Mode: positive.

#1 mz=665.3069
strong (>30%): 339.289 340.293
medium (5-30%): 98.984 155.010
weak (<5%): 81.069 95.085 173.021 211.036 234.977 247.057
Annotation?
Unknown. Retention time: 505 s.

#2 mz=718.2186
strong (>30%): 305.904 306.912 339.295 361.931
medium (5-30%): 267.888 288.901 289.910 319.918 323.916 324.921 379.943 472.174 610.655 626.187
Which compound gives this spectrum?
No confident match or formula. Retention time: 509 s.

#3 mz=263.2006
strong (>30%): 67.054 [C5H7+] 81.070 [C6H9+] 95.085 [C7H11+] 109.101 [C8H13+]
medium (5-30%): 55.054 [C4H7+] 57.070 [C4H9+] 69.070 [C5H9+] 79.054 [C6H7+] 91.054 [C7H7+] 93.070 [C7H9+] 107.086 [C8H11+] 121.101 [C9H13+] 123.117 [C9H15+] 147.117 [C11H15+]
Annotation?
Composition C17H27O2+; not identified further. Class: Fatty Acyls. Retention time: 512 s.

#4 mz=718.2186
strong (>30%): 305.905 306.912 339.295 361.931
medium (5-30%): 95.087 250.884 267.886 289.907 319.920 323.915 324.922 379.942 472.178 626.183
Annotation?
Unknown. Retention time: 516 s.

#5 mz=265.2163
strong (>30%): 67.054 [C5H7+] 81.070 [C6H9+] 95.086 [C7H11+] 109.102 [C8H13+]
medium (5-30%): 55.054 [C4H7+] 69.070 [C5H9+] 79.055 [C6H7+] 91.055 [C7H7+] 93.070 [C7H9+] 97.102 [C7H13+] 107.086 [C8H11+] 121.102 [C9H13+] 123.118 [C9H15+] 133.102 [C10H13+]
What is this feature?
Composition C17H29O2+; not identified further. Class: Fatty Acyls. Retention time: 518 s.

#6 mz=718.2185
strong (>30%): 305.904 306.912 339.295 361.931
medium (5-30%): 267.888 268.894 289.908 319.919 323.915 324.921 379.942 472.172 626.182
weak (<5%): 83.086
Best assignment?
No annotation. Retention time: 520 s.

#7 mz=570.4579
strong (>30%): 89.060 [C4H9O2+] 133.086 [C6H13O3+] 371.229
medium (5-30%): 87.044 [C4H7O2+] 177.113 [C8H17O4+] 533.454
What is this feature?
Likely formula C29H60O9 ([M+NH4]+, ion C29H64NO9+). Class: Organooxygen compounds. Retention time: 522 s.
Ranked candidates for C29H60O9 [M+NH4]+: CCCCCCCCCCCC(C)OCCOCCOCCOCCOCCOCCOCCOCCO, p=26% | CCCCCCCCCCCCCOCCOCCOCCOCCOCCOCCOCCOCCO, p=14% | CCCCCCCCCCC(CC)OCCOCCOCCOCCOCCOCCOCCOCCO (in silico), p=4% | CCCCCCC(CCCCCC)OCCOCCOCCOCCOCCOCCOCCOCCO (in silico), p=3% | other, p=53%

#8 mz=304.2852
strong (>30%): 58.065 [C3H8N+] 74.060 [C3H8NO+] 122.081 [C4H12NO3+]
medium (5-30%): 60.044 [C2H6NO+] 71.085 [C5H11+] 85.101 [C6H13+] 86.060 [C4H8NO+] 118.086 [C5H12NO2+] 304.286 [C17H38NO3+ (precursor)]
weak (<5%): 68.049 104.071
Identity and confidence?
Composition C17H38NO3+; not identified further. Retention time: 523 s.

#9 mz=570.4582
strong (>30%): 89.060 [C4H9O2+] 133.086 [C6H13O3+]
medium (5-30%): 155.010 177.112 [C8H17O4+] 371.228 [C16H35O9+] 466.281
weak (<5%): 204.057
Identity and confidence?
Likely formula C29H60O9 ([M+NH4]+, ion C29H64NO9+). Class: Organooxygen compounds. Retention time: 526 s.
Ranked candidates for C29H60O9 [M+NH4]+: CCCCCCCCCCCC(C)OCCOCCOCCOCCOCCOCCOCCOCCO, p=26% | CCCCCCCCCCCCCOCCOCCOCCOCCOCCOCCOCCOCCO, p=14% | CCCCCCCCCCC(CC)OCCOCCOCCOCCOCCOCCOCCOCCO (in silico), p=4% | CCCCCCC(CCCCCC)OCCOCCOCCOCCOCCOCCOCCOCCO (in silico), p=3% | other, p=53%

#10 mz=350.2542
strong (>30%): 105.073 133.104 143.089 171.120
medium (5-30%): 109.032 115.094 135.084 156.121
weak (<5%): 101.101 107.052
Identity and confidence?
Not annotated. Retention time: 528 s.

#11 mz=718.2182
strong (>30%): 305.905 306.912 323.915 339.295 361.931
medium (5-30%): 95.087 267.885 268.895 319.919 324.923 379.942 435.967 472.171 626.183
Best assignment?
Unassigned. Retention time: 529 s.

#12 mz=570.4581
strong (>30%): 89.059 [C4H9O2+] 133.086 [C6H13O3+] 371.227 [C16H35O9+]
medium (5-30%): 177.112 [C8H17O4+] 292.889 428.065
weak (<5%): 78.051 313.828
Best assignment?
Likely formula C29H60O9 ([M+NH4]+, ion C29H64NO9+). Class: Organooxygen compounds. Retention time: 530 s.
Ranked candidates for C29H60O9 [M+NH4]+: CCCCCCCCCCCC(C)OCCOCCOCCOCCOCCOCCOCCOCCO, p=26% | CCCCCCCCCCCCCOCCOCCOCCOCCOCCOCCOCCOCCO, p=14% | CCCCCCCCCCC(CC)OCCOCCOCCOCCOCCOCCOCCOCCO (in silico), p=4% | CCCCCCC(CCCCCC)OCCOCCOCCOCCOCCOCCOCCOCCO (in silico), p=3% | other, p=53%

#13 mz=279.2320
strong (>30%): 67.054 [C5H7+] 81.070 [C6H9+] 93.070 [C7H9+] 95.086 [C7H11+] 109.102 [C8H13+]
medium (5-30%): 57.034 [C3H5O+] 69.070 [C5H9+] 79.055 [C6H7+] 83.086 [C6H11+] 107.086 [C8H11+] 121.102 [C9H13+] 123.118 [C9H15+] 135.118 219.059
What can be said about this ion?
Composition C18H31O2+; not identified further. Class: Fatty Acyls. Retention time: 531 s.

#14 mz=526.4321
strong (>30%): 89.059 133.086 327.202 [C14H31O8+]
medium (5-30%): 177.112
weak (<5%): 87.044
Identity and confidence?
Likely formula C27H56O8 ([M+NH4]+, ion C27H60NO8+). Class: Organooxygen compounds. Retention time: 536 s.
Ranked candidates for C27H56O8 [M+NH4]+: CCCCCCCCCCCCCOCCOCCOCCOCCOCCOCCOCCO, p=19% | CCCCCCCCCCCC(C)OCCOCCOCCOCCOCCOCCOCCO (in silico), p=10% | other, p=71%

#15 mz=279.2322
strong (>30%): 67.054 [C5H7+] 81.070 [C6H9+] 95.085 [C7H11+] 109.101 [C8H13+]
medium (5-30%): 69.070 [C5H9+] 79.054 [C6H7+] 91.054 [C7H7+] 93.070 [C7H9+] 107.085 [C8H11+] 121.101 [C9H13+] 123.117 [C9H15+] 133.101 [C10H13+] 135.117 [C10H15+] 219.057
What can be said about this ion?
Composition C18H31O2+; not identified further. Class: Fatty Acyls. Retention time: 536 s.

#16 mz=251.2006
strong (>30%): 67.054 [C5H7+] 81.070 [C6H9+] 95.085 [C7H11+] 109.101 [C8H13+]
medium (5-30%): 55.054 [C4H7+] 69.033 [C4H5O+] 69.070 [C5H9+] 79.054 [C6H7+] 91.054 [C7H7+] 93.070 [C7H9+] 97.065 [C6H9O+] 107.085 [C8H11+] 121.101 [C9H13+] 123.117 [C9H15+]
Identity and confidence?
Composition C16H27O2+; not identified further. Class: Fatty Acyls. Retention time: 537 s.

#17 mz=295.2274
strong (>30%): 67.054 [C5H7+] 81.070 [C6H9+] 95.085 [C7H11+] 109.101 [C8H13+]
medium (5-30%): 69.070 [C5H9+] 79.054 [C6H7+] 83.085 [C6H11+] 93.070 [C7H9+] 107.085 [C8H11+] 121.101 [C9H13+] 123.117 [C9H15+] 133.101 [C10H13+] 135.117 [C10H15+] 149.133 [C11H17+]
Which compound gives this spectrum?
Composition C18H31O3+; not identified further. Retention time: 539 s.

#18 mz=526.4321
strong (>30%): 89.060 133.086 327.202 [C14H31O8+]
medium (5-30%): 87.044 [C4H7O2+] 177.113 183.174 [C12H23O+] 283.178
weak (<5%): 110.975 475.884
Best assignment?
Likely formula C27H56O8 ([M+NH4]+, ion C27H60NO8+). Class: Organooxygen compounds. Retention time: 540 s.
Ranked candidates for C27H56O8 [M+NH4]+: CCCCCCCCCCCCCOCCOCCOCCOCCOCCOCCOCCO, p=19% | CCCCCCCCCCCC(C)OCCOCCOCCOCCOCCOCCOCCO (in silico), p=10% | other, p=71%

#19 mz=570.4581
strong (>30%): 89.059 [C4H9O2+] 133.086 [C6H13O3+] 371.228 [C16H35O9+]
medium (5-30%): 177.113 [C8H17O4+] 183.175
weak (<5%): 87.044 144.962 283.174 390.450
Annotation?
Likely formula C29H60O9 ([M+NH4]+, ion C29H64NO9+). Class: Organooxygen compounds. Retention time: 541 s.
Ranked candidates for C29H60O9 [M+NH4]+: CCCCCCCCCCCC(C)OCCOCCOCCOCCOCCOCCOCCOCCO, p=26% | CCCCCCCCCCCCCOCCOCCOCCOCCOCCOCCOCCOCCO, p=14% | CCCCCCCCCCC(CC)OCCOCCOCCOCCOCCOCCOCCOCCO (in silico), p=4% | CCCCCCC(CCCCCC)OCCOCCOCCOCCOCCOCCOCCOCCO (in silico), p=3% | other, p=53%

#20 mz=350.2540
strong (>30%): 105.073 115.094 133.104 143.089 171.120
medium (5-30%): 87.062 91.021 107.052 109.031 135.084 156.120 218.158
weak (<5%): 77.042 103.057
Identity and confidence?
Not annotated. Retention time: 544 s.

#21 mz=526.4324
strong (>30%): 89.060 133.086 327.202 [C14H31O8+]
medium (5-30%): 83.086 [C6H11+] 97.101 [C7H13+] 151.097 [C6H15O4+] 177.112 195.123 [C8H19O5+] 239.149 [C10H23O6+] 241.194 [C18H25+] 283.177
What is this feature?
Likely formula C27H56O8 ([M+NH4]+, ion C27H60NO8+). Class: Organooxygen compounds. Retention time: 544 s.
Ranked candidates for C27H56O8 [M+NH4]+: CCCCCCCCCCCCCOCCOCCOCCOCCOCCOCCOCCO, p=19% | CCCCCCCCCCCC(C)OCCOCCOCCOCCOCCOCCOCCO (in silico), p=10% | other, p=71%

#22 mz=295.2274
strong (>30%): 67.054 [C5H7+] 81.070 [C6H9+] 109.102 [C8H13+]
medium (5-30%): 57.034 [C3H5O+] 57.070 [C4H9+] 69.070 [C5H9+] 79.055 [C6H7+] 93.070 [C7H9+] 95.086 [C7H11+] 107.086 [C8H11+] 121.102 [C9H13+] 123.118 [C9H15+] 135.118 149.133 [C11H17+]
Annotation?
Composition C18H31O3+; not identified further. Retention time: 546 s.

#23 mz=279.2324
strong (>30%): 67.054 [C5H7+] 81.070 [C6H9+] 95.086 [C7H11+] 109.102 [C8H13+] 219.059
medium (5-30%): 57.034 [C3H5O+] 69.070 [C5H9+] 79.055 [C6H7+] 93.070 [C7H9+] 97.102 [C7H13+] 107.086 [C8H11+] 121.102 [C9H13+] 123.118 [C9H15+] 135.118
What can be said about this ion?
Composition C18H31O2+; not identified further. Class: Fatty Acyls. Retention time: 547 s.

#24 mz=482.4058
strong (>30%): 89.060 133.086 283.176
medium (5-30%): 177.113 183.175 [C12H23O+] 239.148
weak (<5%): 257.237 291.871
Best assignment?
Likely formula C25H52O7 ([M+NH4]+, ion C25H56NO7+). Class: Organooxygen compounds. Retention time: 548 s.
Ranked candidates for C25H52O7 [M+NH4]+: CCCCCCCCCCCCCOCCOCCOCCOCCOCCOCCO, p=28% | CCCCCCCCCCCC(C)OCCOCCOCCOCCOCCOCCO (in silico), p=6% | other, p=66%

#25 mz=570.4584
strong (>30%): 89.060 [C4H9O2+] 133.086 [C6H13O3+] 371.229 [C16H35O9+]
medium (5-30%): 87.044 [C4H7O2+] 177.112 [C8H17O4+] 183.175 [C12H23O+]
weak (<5%): 102.091 283.176 [C12H27O7+]
What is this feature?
Likely formula C29H60O9 ([M+NH4]+, ion C29H64NO9+). Class: Organooxygen compounds. Retention time: 549 s.
Ranked candidates for C29H60O9 [M+NH4]+: CCCCCCCCCCCC(C)OCCOCCOCCOCCOCCOCCOCCOCCO, p=26% | CCCCCCCCCCCCCOCCOCCOCCOCCOCCOCCOCCOCCO, p=14% | CCCCCCCCCCC(CC)OCCOCCOCCOCCOCCOCCOCCOCCO (in silico), p=4% | CCCCCCC(CCCCCC)OCCOCCOCCOCCOCCOCCOCCOCCO (in silico), p=3% | other, p=53%

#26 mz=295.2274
strong (>30%): 133.065 [C9H9O+]
medium (5-30%): 57.070 [C4H9+] 67.054 [C5H7+] 81.070 [C6H9+] 85.028 [C4H5O2+] 97.028 [C5H5O2+] 101.023 [C4H5O3+] 105.070 [C8H9+] 107.085 [C8H11+] 109.101 [C8H13+] 121.101 [C9H13+] 139.112 [C9H15O+] 175.112 221.118
Best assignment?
Composition C18H31O3+; not identified further. Retention time: 551 s.

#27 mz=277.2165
strong (>30%): 67.054 [C5H7+] 79.054 [C6H7+] 81.070 [C6H9+] 93.070 [C7H9+] 95.085 [C7H11+] 107.085 [C8H11+] 121.101 [C9H13+] 133.065 [C9H9O+] 135.117 [C10H15+]
medium (5-30%): 81.033 [C5H5O+] 91.054 [C7H7+] 105.070 [C8H9+] 109.101 [C8H13+] 133.101 [C10H13+]
Which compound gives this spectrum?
Composition C18H29O2+; not identified further. Class: Fatty Acyls. Retention time: 551 s.

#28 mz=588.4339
strong (>30%): 89.060 [C4H9O2+] 133.086 [C6H13O3+]
medium (5-30%): 87.044 [C4H7O2+] 177.113 [C8H17O4+] 459.279 [C20H43O11+]
weak (<5%): 240.097 259.783
Annotation?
Likely formula C28H58O11 ([M+NH4]+, ion C28H62NO11+). Class: Organooxygen compounds. Retention time: 554 s.
Ranked candidates for C28H58O11 [M+NH4]+: CCCCCCCCOCCOCCOCCOCCOCCOCCOCCOCCOCCOCCO, p=35% | CCCCC(CC)COCCOCCOCCOCCOCCOCCOCCOCCOCCOCCO, p=7% | other, p=58%

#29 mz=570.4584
strong (>30%): 89.060 [C4H9O2+] 133.086 [C6H13O3+] 371.229
medium (5-30%): 87.044 [C4H7O2+] 177.113 [C8H17O4+] 183.175 [C12H23O+] 294.128 327.203
weak (<5%): 283.177
What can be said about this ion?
Likely formula C29H60O9 ([M+NH4]+, ion C29H64NO9+). Class: Organooxygen compounds. Retention time: 555 s.
Ranked candidates for C29H60O9 [M+NH4]+: CCCCCCCCCCCC(C)OCCOCCOCCOCCOCCOCCOCCOCCO, p=26% | CCCCCCCCCCCCCOCCOCCOCCOCCOCCOCCOCCOCCO, p=14% | CCCCCCCCCCC(CC)OCCOCCOCCOCCOCCOCCOCCOCCO (in silico), p=4% | CCCCCCC(CCCCCC)OCCOCCOCCOCCOCCOCCOCCOCCO (in silico), p=3% | other, p=53%

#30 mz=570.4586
strong (>30%): 89.060 [C4H9O2+] 133.086 [C6H13O3+] 371.228 [C16H35O9+]
medium (5-30%): 87.044 [C4H7O2+] 177.112 [C8H17O4+] 183.175 [C12H23O+] 294.130
weak (<5%): 268.113 283.177 327.203
Identity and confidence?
Likely formula C29H60O9 ([M+NH4]+, ion C29H64NO9+). Class: Organooxygen compounds. Retention time: 560 s.
Ranked candidates for C29H60O9 [M+NH4]+: CCCCCCCCCCCC(C)OCCOCCOCCOCCOCCOCCOCCOCCO, p=26% | CCCCCCCCCCCCCOCCOCCOCCOCCOCCOCCOCCOCCO, p=14% | CCCCCCCCCCC(CC)OCCOCCOCCOCCOCCOCCOCCOCCO (in silico), p=4% | CCCCCCC(CCCCCC)OCCOCCOCCOCCOCCOCCOCCOCCO (in silico), p=3% | other, p=53%

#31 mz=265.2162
strong (>30%): 67.054 [C5H7+] 81.070 [C6H9+] 95.085 [C7H11+] 109.101 [C8H13+]
medium (5-30%): 55.054 [C4H7+] 57.070 [C4H9+] 69.070 [C5H9+] 79.054 [C6H7+] 83.085 [C6H11+] 93.070 [C7H9+] 97.065 [C6H9O+] 107.085 [C8H11+] 121.101 [C9H13+] 123.117 [C9H15+]
Identity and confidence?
Composition C17H29O2+; not identified further. Class: Fatty Acyls. Retention time: 562 s.

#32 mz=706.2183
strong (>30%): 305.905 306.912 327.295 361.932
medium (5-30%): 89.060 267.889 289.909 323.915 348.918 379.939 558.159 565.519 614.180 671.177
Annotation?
No annotation. Retention time: 564 s.

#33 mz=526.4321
strong (>30%): 89.060 133.086 327.202 [C14H31O8+]
medium (5-30%): 177.113 183.174 [C12H23O+] 283.176
weak (<5%): 239.149
Which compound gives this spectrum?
Likely formula C27H56O8 ([M+NH4]+, ion C27H60NO8+). Class: Organooxygen compounds. Retention time: 565 s.
Ranked candidates for C27H56O8 [M+NH4]+: CCCCCCCCCCCCCOCCOCCOCCOCCOCCOCCOCCO, p=19% | CCCCCCCCCCCC(C)OCCOCCOCCOCCOCCOCCOCCO (in silico), p=10% | other, p=71%

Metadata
Source: Amycolatopsis japonicum
Mass spectrometer: Orbitrap ID-X
Preparation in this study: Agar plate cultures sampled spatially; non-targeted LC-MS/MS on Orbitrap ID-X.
Genotype: EDDS gene deletion mutant
Setting: agar plate
Data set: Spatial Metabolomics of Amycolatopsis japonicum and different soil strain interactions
